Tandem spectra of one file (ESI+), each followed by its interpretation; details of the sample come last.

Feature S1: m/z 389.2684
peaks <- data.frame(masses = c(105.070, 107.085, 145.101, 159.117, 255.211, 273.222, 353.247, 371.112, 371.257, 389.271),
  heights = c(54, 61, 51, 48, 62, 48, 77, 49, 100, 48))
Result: Level 3: related to the [M+H]+ ion of Bufalin, CC12CCC(O)CC1CCC1C2CCC2(C)C(c3ccc(=O)oc3)CCC12O, with +H2 (+2.0157 Da). Formula C24H36O4, [M+H]+. The link is tentative. Eluted at 288 s.
Peaks:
389.271 precursor
371.257 C24H35O3+ loss of H2O
353.247 C24H33O2+ loss of 2 H2O
255.211 C19H27+ loss of C5H10O4
159.117 C12H15+
145.101 C11H13+
107.085 C8H11+
105.070 C8H9+

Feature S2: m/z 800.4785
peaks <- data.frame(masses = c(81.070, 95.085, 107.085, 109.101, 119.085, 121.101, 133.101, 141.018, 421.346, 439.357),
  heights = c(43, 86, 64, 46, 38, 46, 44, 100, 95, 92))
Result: C41H70NO14+; most likely C41H66O14 as [M+NH4]+. No structure assigned. Eluted at 298 s.
Peaks:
439.357 C30H47O2+
421.346 C30H45O+
141.018 C6H5O4+
133.101 C10H13+
121.101 C9H13+
119.085 C9H11+
109.101 C8H13+
107.085 C8H11+
95.085 C7H11+
81.070 C6H9+

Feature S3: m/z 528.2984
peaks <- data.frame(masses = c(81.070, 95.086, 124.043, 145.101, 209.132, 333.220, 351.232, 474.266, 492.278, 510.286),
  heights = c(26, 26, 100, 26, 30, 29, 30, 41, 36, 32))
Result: C27H46NO7S+; most likely C27H45NO7S as [M+H]+. No structure assigned. Eluted at 299 s.
Peaks:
492.278 C27H42NO5S+ loss of 2 H2O
474.266 C27H40NO4S+ loss of 3 H2O
351.232 C24H31O2+ loss of C3H15NO5S
209.132 C16H17+
145.101 C11H13+
124.043 C3H10NO2S+
95.086 C7H11+
81.070 C6H9+

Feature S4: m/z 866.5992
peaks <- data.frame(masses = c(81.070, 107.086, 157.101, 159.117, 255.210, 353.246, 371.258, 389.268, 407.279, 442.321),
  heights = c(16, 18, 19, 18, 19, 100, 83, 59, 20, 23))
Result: Composition C48H84NO12+; not identified further. Another ion of the same compound would help confirm this. Eluted at 306 s.
Peaks:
407.279 C24H39O5+
389.268 C24H37O4+
371.258 C24H35O3+
353.246 C24H33O2+
255.210 C19H27+
159.117 C12H15+
157.101 C12H13+
107.086 C8H11+
81.070 C6H9+

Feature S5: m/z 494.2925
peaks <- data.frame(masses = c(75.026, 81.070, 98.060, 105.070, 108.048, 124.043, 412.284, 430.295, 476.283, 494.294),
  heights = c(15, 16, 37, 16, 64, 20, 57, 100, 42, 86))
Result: Best ion formula, uncertain: C27H44NO5S+. Eluted at 309 s.
Peaks:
494.294 precursor
476.283 C27H42NO4S+ loss of H2O
430.295 C26H40NO4+ loss of CH4OS
412.284 C26H38NO3+ loss of CH6O2S
124.043 C3H10NO2S+
108.048 C3H10NOS+
105.070 C8H9+
98.060 C5H8NO+
81.070 C6H9+
75.026 C3H7S+

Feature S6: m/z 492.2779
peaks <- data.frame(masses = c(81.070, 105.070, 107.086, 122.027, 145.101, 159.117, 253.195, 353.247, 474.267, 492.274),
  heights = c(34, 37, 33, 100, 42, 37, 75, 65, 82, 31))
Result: Composition C27H42NO5S+; not identified further. Class: Steroids and steroid derivatives. Eluted at 316 s.
Peaks:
492.274 precursor
474.267 C27H40NO4S+ loss of H2O
353.247 C24H33O2+ loss of C3H9NO3S
253.195 C19H25+
159.117 C12H15+
145.101 C11H13+
122.027 C3H8NO2S+
107.086 C8H11+
105.070 C8H9+
81.070 C6H9+

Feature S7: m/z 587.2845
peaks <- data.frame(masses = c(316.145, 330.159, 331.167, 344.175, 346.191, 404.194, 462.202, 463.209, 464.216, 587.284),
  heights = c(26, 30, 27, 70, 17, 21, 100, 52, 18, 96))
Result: C33H39N4O6+; most likely C33H38N4O6 as [M+H]+. No structure assigned. Eluted at 324 s.
Peaks:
587.284 precursor
463.209 C26H29N3O5+•
462.202 C26H28N3O5+ loss of C7H11NO
404.194 C21H28N2O6+•
346.191 C22H24N3O+
344.175 C22H22N3O+
331.167 C21H21N3O+•
330.159 C21H20N3O+
316.145 C20H18N3O+

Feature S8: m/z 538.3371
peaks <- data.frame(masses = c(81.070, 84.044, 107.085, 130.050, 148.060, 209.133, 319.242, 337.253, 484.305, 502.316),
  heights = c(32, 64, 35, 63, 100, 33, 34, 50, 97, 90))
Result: Glu-CA, CC(CCC(=O)NC(CCC(=O)O)C(=O)O)C1CCC2C3C(O)CC4CC(O)CCC4(C)C3CC(O)C12C or a close isomer (C29H47NO8, [M+H]+). Class: Steroids and steroid derivatives. Eluted at 330 s.
Peaks:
502.316 C29H44NO6+ loss of 2 H2O
484.305 C29H42NO5+ loss of 3 H2O
209.133 C16H17+
148.060 C5H10NO4+
130.050 C5H8NO3+
107.085 C8H11+
84.044 C4H6NO+
81.070 C6H9+
Candidates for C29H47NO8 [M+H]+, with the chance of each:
Glu-CA, CC(CCC(=O)NC(CCC(=O)O)C(=O)O)C1CCC2C3C(O)CC4CC(O)CCC4(C)C3CC(O)C12C: 36%
other: 64%

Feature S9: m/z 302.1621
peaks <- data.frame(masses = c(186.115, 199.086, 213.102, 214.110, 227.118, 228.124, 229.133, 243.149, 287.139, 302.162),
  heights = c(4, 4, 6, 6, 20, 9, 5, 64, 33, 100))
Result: No confident match or formula. Eluted at 339 s.

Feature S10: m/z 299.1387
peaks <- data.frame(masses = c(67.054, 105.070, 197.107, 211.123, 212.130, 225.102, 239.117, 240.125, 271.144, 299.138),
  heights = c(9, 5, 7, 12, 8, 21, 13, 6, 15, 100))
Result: C17H19N2O3+; most likely C17H18N2O3 as [M+H]+. No structure assigned. Eluted at 350 s.
Peaks:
299.138 precursor
271.144 C16H19N2O2+ loss of CO
240.125 C15H16N2O+•
239.117 C15H15N2O+ loss of C2H4O2
225.102 C14H13N2O+ loss of C3H6O2
212.130 C14H16N2+•
211.123 C14H15N2+ loss of C3H4O3
197.107 C13H13N2+ loss of C4H6O3
105.070 C8H9+ loss of C9H10N2O3
67.054 C5H7+

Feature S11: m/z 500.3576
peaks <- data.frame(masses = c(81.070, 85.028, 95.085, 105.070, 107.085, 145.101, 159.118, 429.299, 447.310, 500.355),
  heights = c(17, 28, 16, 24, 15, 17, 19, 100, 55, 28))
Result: Level 3: related to the [M+NH4]+ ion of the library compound, CCC1C(O)C2C(CC(O)C3(C)C(C(C)CC(C)C(=O)O)CCC23)C2(C)CCC(O)CC12, with +O2 (+31.9898 Da). That gives C27H46O7 ([M+NH4]+). The scaffold is a hypothesis. Eluted at 357 s.
Peaks:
500.355 precursor
447.310 C27H43O5+ loss of 2 H2O + NH3
429.299 C27H41O4+ loss of H9NO3
159.118 C12H15+
145.101 C11H13+
107.085 C8H11+
105.070 C8H9+
95.085 C7H11+
81.070 C6H9+

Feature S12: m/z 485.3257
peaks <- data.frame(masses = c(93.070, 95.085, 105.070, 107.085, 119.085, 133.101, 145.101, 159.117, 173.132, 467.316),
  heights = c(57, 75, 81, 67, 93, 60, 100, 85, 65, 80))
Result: Composition C30H45O5+; not identified further. Eluted at 358 s.
Peaks:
467.316 C30H43O4+ loss of H2O
173.132 C13H17+
159.117 C12H15+
145.101 C11H13+
133.101 C10H13+
119.085 C9H11+
107.085 C8H11+
105.070 C8H9+
95.085 C7H11+
93.070 C7H9+

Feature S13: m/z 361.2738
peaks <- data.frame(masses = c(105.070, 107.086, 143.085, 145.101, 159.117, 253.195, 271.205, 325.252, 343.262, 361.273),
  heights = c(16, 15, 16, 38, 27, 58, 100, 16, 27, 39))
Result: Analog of diosgenin (CC1CCC2(OC1)OC1CC3C4CC=C5CC(O)CCC5(C)C4CCC3(C)C1C2C); mass difference -54.0470, -C4H6. Ion C23H37O3+, neutral C23H36O3. The scaffold is a hypothesis. Eluted at 364 s.
Peaks:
361.273 precursor
271.205 C19H27O+ loss of C4H10O2
159.117 C12H15+
145.101 C11H13+
143.085 C11H11+
107.086 C8H11+
105.070 C8H9+

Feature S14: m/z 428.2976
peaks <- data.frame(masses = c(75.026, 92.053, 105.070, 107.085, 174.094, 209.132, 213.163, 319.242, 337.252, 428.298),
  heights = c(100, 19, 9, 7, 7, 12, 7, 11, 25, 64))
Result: Best ion formula, uncertain: C27H42NOS+. Eluted at 376 s.
Peaks:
428.298 precursor
337.252 C24H33O+ loss of C3H9NS
319.242 C24H31+ loss of C3H11NOS
213.163 C16H21+
209.132 C16H17+
174.094 C8H16NOS+
107.085 C8H11+
105.070 C8H9+
92.053 C3H10NS+
75.026 C3H7S+

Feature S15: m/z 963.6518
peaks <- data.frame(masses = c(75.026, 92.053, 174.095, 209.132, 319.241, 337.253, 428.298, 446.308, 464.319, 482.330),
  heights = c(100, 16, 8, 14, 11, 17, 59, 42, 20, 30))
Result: Composition C54H95N2O8S2+; not identified further. Eluted at 377 s.
Peaks:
482.330 C27H48NO4S+
464.319 C27H46NO3S+
446.308 C27H44NO2S+
428.298 C27H42NOS+
174.095 C8H16NOS+
92.053 C3H10NS+
75.026 C3H7S+
Candidates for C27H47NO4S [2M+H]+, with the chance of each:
CSCCNC(=O)CCC(C)C1CCC2C3C(O)CC4CC(O)CCC4(C)C3CC(O)C12C: 30%
CSCCNC(=O)CCC(C)C1CCC2C3C(O)C(O)C4CC(O)CCC4(C)C3CCC12C: 6%
other: 64%

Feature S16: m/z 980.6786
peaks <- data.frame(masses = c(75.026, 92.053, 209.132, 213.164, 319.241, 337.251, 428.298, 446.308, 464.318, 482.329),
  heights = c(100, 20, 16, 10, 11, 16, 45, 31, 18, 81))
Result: C54H98N3O8S2+; most likely C27H47NO4S as [2M+NH4]+. No structure assigned. Another ion of the same compound would help confirm this. Eluted at 377 s.
Peaks:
482.329 C27H48NO4S+
464.318 C27H46NO3S+
446.308 C27H44NO2S+
428.298 C27H42NOS+
213.164 C16H21+
92.053 C3H10NS+
75.026 C3H7S+

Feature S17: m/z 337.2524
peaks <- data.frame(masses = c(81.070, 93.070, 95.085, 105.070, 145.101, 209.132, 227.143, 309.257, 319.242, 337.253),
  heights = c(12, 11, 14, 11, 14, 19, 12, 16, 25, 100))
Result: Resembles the [M+H-2H2O]+ spectrum of 7-hydroxy-10-(hydroxymethyl)-4,8,11,15-tetramethylbicyclo[11.2.0]pentadeca-4,8,14-trien-6-one (CC1=CC(=O)C(O)C(C)=CC(CO)C(C)CC2C=C(C)C2CC1, m/z 283.2056); the precursor differs by +C4H6. Ion formula C24H33O+. The link is tentative. Eluted at 388 s.
Peaks:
337.253 precursor
319.242 C24H31+ loss of H2O
309.257 C23H33+ loss of CO
227.143 C16H19O+ loss of C8H14
209.132 C16H17+ loss of C8H16O
145.101 C11H13+ loss of C13H20O
105.070 C8H9+
95.085 C7H11+
93.070 C7H9+
81.070 C6H9+

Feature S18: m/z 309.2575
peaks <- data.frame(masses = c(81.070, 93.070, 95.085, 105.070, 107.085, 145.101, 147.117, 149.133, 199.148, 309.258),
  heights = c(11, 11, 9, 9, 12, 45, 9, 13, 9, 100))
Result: Best ion formula, uncertain: C23H33+. Possibly formed in the source. Eluted at 389 s.
Peaks:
309.258 precursor
199.148 C15H19+ loss of C8H14
149.133 C11H17+ loss of C12H16
147.117 C11H15+ loss of C12H18
145.101 C11H13+ loss of C12H20
107.085 C8H11+
105.070 C8H9+
95.085 C7H11+
93.070 C7H9+
81.070 C6H9+

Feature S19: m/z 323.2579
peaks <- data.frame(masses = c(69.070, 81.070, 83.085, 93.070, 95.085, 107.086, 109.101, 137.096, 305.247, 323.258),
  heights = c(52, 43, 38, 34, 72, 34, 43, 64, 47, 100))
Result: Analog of FA 20:4; mass difference +18.0106, +H2O. Ion formula C20H35O3+. Probably water added: a hydrated form, or a less dehydrated ion of the same compound; the site is not known. The link is tentative. Eluted at 392 s.
Peaks:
323.258 precursor
305.247 C20H33O2+ loss of H2O
137.096 C9H13O+ loss of C11H22O2
109.101 C8H13+
107.086 C8H11+
95.085 C7H11+
93.070 C7H9+
83.085 C6H11+
81.070 C6H9+
69.070 C5H9+

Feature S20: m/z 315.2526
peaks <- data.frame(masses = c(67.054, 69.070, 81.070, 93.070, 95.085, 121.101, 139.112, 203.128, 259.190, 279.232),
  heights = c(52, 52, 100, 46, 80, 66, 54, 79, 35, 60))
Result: Composition C18H35O4+; not identified further. Class: Fatty Acyls. Eluted at 395 s.
Peaks:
279.232 C18H31O2+ loss of 2 H2O
259.190 C14H27O4+ loss of C4H8
203.128 C10H19O4+ loss of C8H16
139.112 C9H15O+ loss of C9H20O3
121.101 C9H13+ loss of C9H22O4
95.085 C7H11+
93.070 C7H9+
81.070 C6H9+
69.070 C5H9+
67.054 C5H7+

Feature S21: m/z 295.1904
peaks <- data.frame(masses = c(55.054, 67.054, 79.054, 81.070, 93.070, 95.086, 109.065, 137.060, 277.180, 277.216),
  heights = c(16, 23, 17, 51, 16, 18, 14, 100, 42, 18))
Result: Composition C17H27O4+; not identified further. Eluted at 405 s.
Peaks:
277.180 C17H25O3+ loss of H2O
137.060 C8H9O2+ loss of C9H18O2
109.065 C7H9O+ loss of C10H18O3
95.086 C7H11+
93.070 C7H9+
81.070 C6H9+
79.054 C6H7+
67.054 C5H7+
55.054 C4H7+

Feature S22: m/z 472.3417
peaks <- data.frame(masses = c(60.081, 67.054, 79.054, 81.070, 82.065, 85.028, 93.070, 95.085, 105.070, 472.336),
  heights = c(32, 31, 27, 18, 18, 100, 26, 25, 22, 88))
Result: Unknown. Eluted at 410 s.

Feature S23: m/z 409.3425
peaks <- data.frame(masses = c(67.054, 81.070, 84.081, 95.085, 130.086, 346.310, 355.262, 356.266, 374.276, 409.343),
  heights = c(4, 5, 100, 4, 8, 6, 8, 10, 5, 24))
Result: C24H45N2O3+; most likely C24H44N2O3 as [M+H]+. No structure assigned. Class: Carboxylic acids and derivatives. Eluted at 414 s.
Peaks:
409.343 precursor
346.310 C23H40NO+ loss of CH5NO2
130.086 C6H12NO2+
84.081 C5H10N+
81.070 C6H9+

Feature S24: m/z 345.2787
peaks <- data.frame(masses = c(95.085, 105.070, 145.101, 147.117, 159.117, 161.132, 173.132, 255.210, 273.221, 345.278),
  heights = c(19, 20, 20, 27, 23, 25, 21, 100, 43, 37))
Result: Composition C23H37O2+; not identified further. Eluted at 415 s.
Peaks:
345.278 precursor
273.221 C19H29O+ loss of C4H8O
255.210 C19H27+ loss of C4H10O2
173.132 C13H17+ loss of C10H20O2
161.132 C12H17+ loss of C11H20O2
159.117 C12H15+ loss of C11H22O2
147.117 C11H15+ loss of C12H22O2
145.101 C11H13+
105.070 C8H9+
95.085 C7H11+

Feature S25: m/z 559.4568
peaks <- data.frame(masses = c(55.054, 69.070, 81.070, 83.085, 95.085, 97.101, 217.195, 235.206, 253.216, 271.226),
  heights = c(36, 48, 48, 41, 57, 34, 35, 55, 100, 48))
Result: Formula only (level 4): C32H62O7, [M+H]+. Eluted at 435 s.
Peaks:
271.226 C16H31O3+
253.216 C16H29O2+
235.206 C16H27O+
217.195 C16H25+
97.101 C7H13+
95.085 C7H11+
83.085 C6H11+
81.070 C6H9+
69.070 C5H9+
55.054 C4H7+

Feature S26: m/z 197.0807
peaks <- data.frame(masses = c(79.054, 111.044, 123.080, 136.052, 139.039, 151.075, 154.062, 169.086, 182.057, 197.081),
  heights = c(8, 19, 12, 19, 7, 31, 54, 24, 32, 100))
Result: Composition C10H13O4+; not identified further. Eluted at 448 s.
Peaks:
197.081 precursor
182.057 C9H10O4+•
169.086 C9H13O3+ loss of CO
154.062 C8H10O3+•
151.075 C9H11O2+ loss of CH2O2
139.039 C7H7O3+ loss of C3H6O
136.052 C8H8O2+•
123.080 C8H11O+ loss of C2H2O3
111.044 C6H7O2+ loss of C4H6O2
79.054 C6H7+ loss of C4H6O4

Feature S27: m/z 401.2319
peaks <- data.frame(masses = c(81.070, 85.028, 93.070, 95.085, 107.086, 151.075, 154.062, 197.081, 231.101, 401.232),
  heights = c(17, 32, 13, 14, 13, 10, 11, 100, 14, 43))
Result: Composition C24H33O5+; not identified further. Eluted at 449 s.
Peaks:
401.232 precursor
231.101 C14H15O3+ loss of C10H18O2
197.081 C10H13O4+
154.062 C8H10O3+•
151.075 C9H11O2+
107.086 C8H11+
95.085 C7H11+
93.070 C7H9+
85.028 C4H5O2+
81.070 C6H9+

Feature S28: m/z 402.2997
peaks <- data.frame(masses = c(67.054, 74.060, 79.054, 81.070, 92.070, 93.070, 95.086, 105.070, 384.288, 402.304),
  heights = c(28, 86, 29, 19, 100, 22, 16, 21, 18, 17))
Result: Composition C25H40NO3+; not identified further. Eluted at 460 s.
Peaks:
402.304 precursor
105.070 C8H9+
95.086 C7H11+
93.070 C7H9+
92.070 C3H10NO2+
81.070 C6H9+
79.054 C6H7+
74.060 C3H8NO+
67.054 C5H7+

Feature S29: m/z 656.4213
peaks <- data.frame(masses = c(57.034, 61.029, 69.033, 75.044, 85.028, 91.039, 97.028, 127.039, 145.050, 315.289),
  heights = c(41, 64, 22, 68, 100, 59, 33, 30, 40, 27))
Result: C31H62NO13+; most likely C31H58O13 as [M+NH4]+. No structure assigned. Eluted at 464 s.
Peaks:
315.289 C19H39O3+
145.050 C6H9O4+
127.039 C6H7O3+
97.028 C5H5O2+
91.039 C3H7O3+
85.028 C4H5O2+
75.044 C3H7O2+
69.033 C4H5O+
61.029 C2H5O2+
57.034 C3H5O+

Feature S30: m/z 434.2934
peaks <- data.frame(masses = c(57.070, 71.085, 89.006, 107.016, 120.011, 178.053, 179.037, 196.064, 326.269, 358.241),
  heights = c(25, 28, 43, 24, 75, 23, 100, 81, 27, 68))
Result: C22H44NO5S+; most likely C22H43NO5S as [M+H]+. No structure assigned. Eluted at 473 s.
Peaks:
358.241 C19H36NO3S+ loss of C3H8O2
326.269 C19H36NO3+ loss of C3H8O2S
196.064 C6H14NO4S+
179.037 C6H11O4S+
178.053 C6H12NO3S+
120.011 C3H6NO2S+
107.016 C3H7O2S+
89.006 C3H5OS+
71.085 C5H11+
57.070 C4H9+
Candidates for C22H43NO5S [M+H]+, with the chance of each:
CCCCCCCCCCCCCCCC(=O)NC(CSCC(O)CO)C(=O)O: 50%
CCCCCCCCCCCCCCCC(=O)NC(CSC(CO)CO)C(=O)O: 9%
other: 41%

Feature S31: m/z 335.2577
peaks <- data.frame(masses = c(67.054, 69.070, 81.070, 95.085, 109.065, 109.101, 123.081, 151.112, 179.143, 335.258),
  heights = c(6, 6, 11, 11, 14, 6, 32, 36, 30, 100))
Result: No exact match. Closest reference: FA 18:3 methyl ester ([M+H]+ 293.2475), shifted by +42.0106 (+C2H2O). Likely C21H34O3, observed as [M+H]+. The link is tentative. Eluted at 488 s.
Peaks:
335.258 precursor
179.143 C12H19O+ loss of C9H16O2
151.112 C10H15O+ loss of C11H20O2
123.081 C8H11O+
109.101 C8H13+
109.065 C7H9O+
95.085 C7H11+
81.070 C6H9+
69.070 C5H9+
67.054 C5H7+

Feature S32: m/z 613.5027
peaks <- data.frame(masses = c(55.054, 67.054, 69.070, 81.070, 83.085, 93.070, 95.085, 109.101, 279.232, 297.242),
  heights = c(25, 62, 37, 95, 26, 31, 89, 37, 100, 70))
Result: Best ion formula, uncertain: C36H69O7+. Eluted at 490 s.
Peaks:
297.242 C18H33O3+
279.232 C18H31O2+
109.101 C8H13+
95.085 C7H11+
93.070 C7H9+
83.085 C6H11+
81.070 C6H9+
69.070 C5H9+
67.054 C5H7+
55.054 C4H7+

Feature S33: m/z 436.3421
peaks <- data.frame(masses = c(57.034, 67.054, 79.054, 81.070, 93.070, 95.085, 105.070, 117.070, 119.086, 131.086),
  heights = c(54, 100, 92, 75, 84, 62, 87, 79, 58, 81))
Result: Composition C26H46NO4+; not identified further. Eluted at 491 s.
Peaks:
131.086 C10H11+
119.086 C9H11+
117.070 C9H9+
105.070 C8H9+
95.085 C7H11+
93.070 C7H9+
81.070 C6H9+
79.054 C6H7+
67.054 C5H7+
57.034 C3H5O+

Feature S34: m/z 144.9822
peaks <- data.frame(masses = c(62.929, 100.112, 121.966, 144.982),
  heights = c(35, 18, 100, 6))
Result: No annotation. Eluted at 492 s.

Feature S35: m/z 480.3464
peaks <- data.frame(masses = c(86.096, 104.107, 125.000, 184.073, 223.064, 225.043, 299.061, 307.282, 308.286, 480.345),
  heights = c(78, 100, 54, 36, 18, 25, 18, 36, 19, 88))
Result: C24H51NO6P+; most likely C24H50NO6P as [M+H]+. No structure assigned. Eluted at 496 s.
Peaks:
480.345 precursor
184.073 C5H15NO4P+
125.000 C2H6O4P+
104.107 C5H14NO+
86.096 C5H12N+

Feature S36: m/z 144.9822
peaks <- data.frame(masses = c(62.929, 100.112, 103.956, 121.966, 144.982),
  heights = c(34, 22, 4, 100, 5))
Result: Not annotated. Eluted at 500 s.

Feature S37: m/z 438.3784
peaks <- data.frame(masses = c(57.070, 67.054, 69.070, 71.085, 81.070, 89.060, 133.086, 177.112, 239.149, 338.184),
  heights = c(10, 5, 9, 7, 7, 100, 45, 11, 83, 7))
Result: C23H52NO6+; most likely C23H48O6 as [M+NH4]+. No structure assigned. Class: Organooxygen compounds. Eluted at 504 s.
Peaks:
239.149 C10H23O6+ loss of C13H29N
81.070 C6H9+
71.085 C5H11+
69.070 C5H9+
67.054 C5H7+
57.070 C4H9+
Candidates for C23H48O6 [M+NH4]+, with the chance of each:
2-[2-[2-[2-(2-tridecoxyethoxy)ethoxy]ethoxy]ethoxy]ethanol, CCCCCCCCCCCCCOCCOCCOCCOCCOCCO: 22%
CCCCCCCCCCCC(C)OCCOCCOCCOCCOCCO (in silico): 5%
other: 73%

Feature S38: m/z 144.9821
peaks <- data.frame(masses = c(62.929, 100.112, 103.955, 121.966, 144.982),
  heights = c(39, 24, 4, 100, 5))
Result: Not annotated. Eluted at 504 s.

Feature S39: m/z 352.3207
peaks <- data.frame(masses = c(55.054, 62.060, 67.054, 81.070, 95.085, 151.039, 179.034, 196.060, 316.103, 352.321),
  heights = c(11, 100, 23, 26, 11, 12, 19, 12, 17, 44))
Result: Fragments are those of a N-acylethanolamine. Mass fits NAE 20:2, C22H41NO2, as [M+H]+. Eluted at 510 s.
Peaks:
352.321 precursor
95.085 C7H11+
81.070 C6H9+
67.054 C5H7+
62.060 C2H8NO+
55.054 C4H7+

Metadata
Organism or sample type: Mus musculus
Mass spectrometer: Q Exactive
Study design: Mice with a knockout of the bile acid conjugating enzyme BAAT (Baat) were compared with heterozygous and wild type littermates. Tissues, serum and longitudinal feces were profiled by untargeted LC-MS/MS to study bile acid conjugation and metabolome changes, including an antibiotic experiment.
Extract: 70% methanol
Material: feces
Genotype: Baat knockout
Dataset: BAAT knockout mouse metabolome
Repository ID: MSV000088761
